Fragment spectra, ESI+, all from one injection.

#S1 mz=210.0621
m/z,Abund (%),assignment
56.051,2,
69.071,5,
70.041,2,
83.087,2,
98.036,4,
126.030,11,C4H4N3O2+
141.041,12,C4H5N4O2+
152.009,3,
169.036,100,C5H5N4O3+
170.019,3,
Best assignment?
Ion formula probably C7H8N5O3+. RT = 1.2 min

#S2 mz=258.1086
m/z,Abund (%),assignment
70.066,6,C4H8N+
82.066,10,C5H8N+
84.045,26,C4H6NO+
84.081,4,
85.029,8,C4H5O2+
126.066,100,C5H8N3O+
128.071,6,
129.066,2,
130.050,6,C5H8NO3+
212.092,3,
Which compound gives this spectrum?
Likely formula C10H15N3O5 ([M+H]+, ion C10H16N3O5+). RT = 1.3 min.
Structure candidates for C10H15N3O5 [M+H]+, most likely first: 5-Methylcytidine, Cc1cn(C2OC(CO)C(O)C2O)c(=O)nc1N 25%; N4-methylcytidine, CNc1ccn(C2OC(CO)C(O)C2O)c(=O)n1 5%; other 70%

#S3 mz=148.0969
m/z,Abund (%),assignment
56.050,70,C3H6N+
58.066,100,C3H8N+
59.050,8,C3H7O+
74.024,28,C2H4NO2+
74.061,35,C3H8NO+
84.045,7,C4H6NO+
102.055,57,C4H8NO2+
102.092,57,C5H12NO+
130.022,13,
148.097,11,precursor
Best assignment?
Composition C6H14NO3+; not identified further. Class: Carboxylic acids and derivatives. RT = 1.3 min

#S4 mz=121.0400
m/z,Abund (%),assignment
61.040,14,
66.035,4,C4H4N+
93.045,51,C5H5N2+
93.070,4,
121.040,100,precursor
Best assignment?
Composition C6H5N2O+; not identified further. RT = 1.3 min.
Structure candidates for C6H6N2O2 [M+H-H2O]+, most likely first: Urocanic acid, O=C(O)C=Cc1cnc[nH]1 30%; other 70%

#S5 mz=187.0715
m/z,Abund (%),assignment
56.050,18,C3H6N+
70.066,6,C4H8N+
85.077,35,C4H9N2+
102.055,6,C4H8NO2+
113.071,100,C5H9N2O+
118.967,5,
130.050,5,C5H8NO3+
131.082,8,C5H11N2O2+
141.066,16,C6H9N2O2+
187.072,96,precursor
What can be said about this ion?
Likely formula C7H10N2O4 ([M+H]+, ion C7H11N2O4+). RT = 1.4 min.
Structure candidates for C7H10N2O4 [M+H]+, most likely first: 2-(4-methyl-2,3-dioxopiperazin-1-yl)acetic acid, CN1CCN(CC(=O)O)C(=O)C1=O 21%; 2-(4-methyl-2,5-dioxopiperazin-1-yl)acetic acid, CN1CC(=O)N(CC(=O)O)CC1=O 4%; other 75%

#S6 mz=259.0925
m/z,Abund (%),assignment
63.016,5,
84.045,84,C4H6NO+
84.082,13,C5H10N+
86.108,4,
130.050,100,C5H8NO3+
What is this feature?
Composition C10H15N2O6+; not identified further. RT = 1.4 min

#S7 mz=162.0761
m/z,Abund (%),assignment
56.050,50,C3H6N+
57.034,3,
60.082,6,C3H10N+
74.061,100,C3H8NO+
84.960,3,
98.061,7,C5H8NO+
102.055,39,C4H8NO2+
116.071,5,C5H10NO2+
120.066,68,C4H10NO3+
144.066,10,C6H10NO3+
Identity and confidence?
Likely formula C6H11NO4 ([M+H]+, ion C6H12NO4+). RT = 1.4 min.
Structure candidates for C6H11NO4 [M+H]+, most likely first: N-acetyl-threonine, CC(=O)NC(C(=O)O)C(C)O 16%; other 84%

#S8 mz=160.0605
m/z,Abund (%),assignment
55.055,40,C4H7+
56.050,31,C3H6N+
60.082,77,C3H10N+
72.938,30,
74.061,30,C3H8NO+
86.061,52,C4H8NO+
101.060,58,C5H9O2+
113.964,37,
114.055,29,C5H8NO2+
132.066,100,C5H10NO3+
Identity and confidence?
Composition C6H10NO4+; not identified further. Class: Carboxylic acids and derivatives. May be an in-source fragment. RT = 1.4 min

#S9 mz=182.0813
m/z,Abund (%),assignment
91.055,22,C7H7+
95.050,8,C6H7O+
113.964,2,
119.049,32,C8H7O+
123.044,44,C7H7O2+
136.076,100,C8H10NO+
147.044,16,C9H7O2+
165.055,40,C9H9O3+
182.081,5,precursor
What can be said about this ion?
Composition C9H12NO3+; not identified further. RT = 1.4 min

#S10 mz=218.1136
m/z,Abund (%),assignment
60.045,13,C2H6NO+
70.066,100,C4H8N+
86.061,4,C4H8NO+
113.071,48,C5H9N2O+
114.055,52,C5H8NO2+
115.087,17,C5H11N2O+
157.097,8,C7H13N2O2+
159.076,56,C6H11N2O3+ (*C(CCCNC(N)=O)C(=O)O)
183.077,8,C8H11N2O3+
201.087,30,
Identity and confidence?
[M+H]+ of Acetylcitrulline (C8H15N3O4); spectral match. O=C(C)NC(CCCNC(N)=O)C(=O)O. RT = 1.4 min

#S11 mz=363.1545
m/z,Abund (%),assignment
67.969,7,
67.972,9,
91.055,19,C7H7+
95.050,5,C6H7O+
119.050,26,C8H7O+
123.045,31,C7H7O2+
136.076,85,C8H10NO+
147.045,13,C9H7O2+
165.055,58,C9H9O3+
182.081,100,C9H12NO3+
Annotation?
Composition C18H23N2O6+; not identified further. RT = 1.4 min

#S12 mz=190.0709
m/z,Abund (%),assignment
56.050,7,C3H6N+
84.045,67,C4H6NO+
86.061,2,
102.055,25,C4H8NO2+
103.059,4,
130.050,100,C5H8NO3+ (*CC(NC(C)=O)C(=O)O)
144.065,3,C6H10NO3+
148.061,16,C5H10NO4+
172.060,4,C7H10NO4+
What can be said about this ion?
Neutral formula C7H11NO5 ([M+H]+); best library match N-acetyl-dl-glutamic acid, SMILES CC(=O)NC(CCC(=O)O)C(=O)O. RT = 1.4 min

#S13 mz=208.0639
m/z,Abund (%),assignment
58.996,19,C2H3S+
69.034,37,C4H5O+
73.012,25,C3H5S+
86.990,15,C3H3OS+
87.045,39,C4H7O2+
101.006,34,C4H5OS+
119.016,100,C4H7O2S+
174.985,23,
184.969,48,
191.038,80,C7H11O4S+
What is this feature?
Composition C7H14NO4S+; not identified further. RT = 1.6 min

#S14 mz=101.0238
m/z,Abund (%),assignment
55.019,85,C3H3O+
55.055,24,
59.050,5,
72.045,3,
73.029,100,C3H5O2+
83.050,4,
85.029,5,
91.040,3,
101.024,19,precursor
What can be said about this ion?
Composition C4H5O3+; not identified further. RT = 1.6 min.
Structure candidates for C4H6O4 [M+H-H2O]+, most likely first: Succinic acid, O=C(O)CCC(=O)O 30%; Methylmalonic acid, CC(C(=O)O)C(=O)O 6%; other 64%

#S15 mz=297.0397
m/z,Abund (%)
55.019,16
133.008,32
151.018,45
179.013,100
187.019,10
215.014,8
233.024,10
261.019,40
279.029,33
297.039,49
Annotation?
Formula C16H8O6 ([M+H]+), rings plus double bonds: 13. No structure assigned. RT = 1.6 min

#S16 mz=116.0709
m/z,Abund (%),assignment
55.019,4,C3H3O+
57.034,4,
70.066,100,C4H8N+
71.050,59,C4H7O+
74.938,4,
88.076,5,C4H10NO+
93.037,3,
98.061,4,
99.045,23,C5H7O2+
116.071,35,precursor
Which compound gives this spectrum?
Composition C5H10NO2+; not identified further. RT = 1.7 min

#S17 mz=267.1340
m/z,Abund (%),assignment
60.045,11,C2H6NO+
67.055,8,C5H7+
84.081,73,C5H10N+
85.065,7,C5H9O+
86.097,5,C5H12N+
96.045,25,C5H6NO+
126.092,9,C7H12NO+
130.087,20,C6H12NO2+
172.098,5,C8H14NO3+
267.134,100,precursor
Annotation?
Likely formula C13H18N2O4 ([M+H]+, ion C13H19N2O4+). Class: Carboxylic acids and derivatives. RT = 1.7 min.
Structure candidates for C13H18N2O4 [M+H]+, most likely first: CC(=O)NC(CCCCn1ccc(=O)cc1)C(=O)O (in silico) 12%; CC(=O)NC(CCCC[n+]1cccc(O)c1)C(=O)[O-] (in silico) 3%; other 85%

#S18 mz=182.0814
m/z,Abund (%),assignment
56.943,14,
72.938,28,
90.948,14,
91.055,19,C7H7+ benzyl/tropylium
113.964,53,
119.049,29,C8H7O+
123.044,38,C7H7O2+
131.974,16,
136.076,100,C8H10NO+ tyrosine immonium
165.055,39,C9H9O3+
Identity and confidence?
Best structure, with high confidence: Tyrosine, NC(Cc1ccc(O)cc1)C(=O)O (C9H11NO3, [M+H]+). RT = 1.8 min.
Structure candidates for C9H11NO3 [M+H]+, most likely first: Tyrosine, NC(Cc1ccc(O)cc1)C(=O)O 93%; other 7%

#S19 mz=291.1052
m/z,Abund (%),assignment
69.062,3,
115.037,16,C3H8NaO3+
125.949,2,
199.058,71,C7H12NaO5+
284.150,3,
291.105,100,precursor
Best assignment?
Composition C10H20NaO8+; not identified further. RT = 1.8 min.
Structure candidates for C10H20O8 [M+Na]+, most likely first: CC1(OCC(O)CO)OC(CO)C(O)C(O)C1O 16%; COC1C(O)C(CO)OC(OCC(O)CO)C1O 10%; COC1C(CO)OC(OCC(O)CO)C(O)C1O 7%; COC1C(OCC(O)CO)OC(CO)C(O)C1O 5%; CC1(O)C(O)C(CO)OC(OCC(O)CO)C1O 4%; other 58%

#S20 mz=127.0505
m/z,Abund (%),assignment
53.039,23,C4H5+
55.019,44,C3H3O+
69.034,8,C4H5O+
71.050,31,C4H7O+
81.034,23,
81.071,9,
84.045,9,C4H6NO+
109.029,19,
110.024,25,C5H4NO2+
127.051,100,precursor
What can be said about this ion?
Composition C5H7N2O2+; not identified further. RT = 2.0 min

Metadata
Source: Mus musculus domesticus
MS platform: Q Exactive
Material: serum
Dataset: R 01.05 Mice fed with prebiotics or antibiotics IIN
Tags: Mice serum, antibiotics, prebiotics
MassIVE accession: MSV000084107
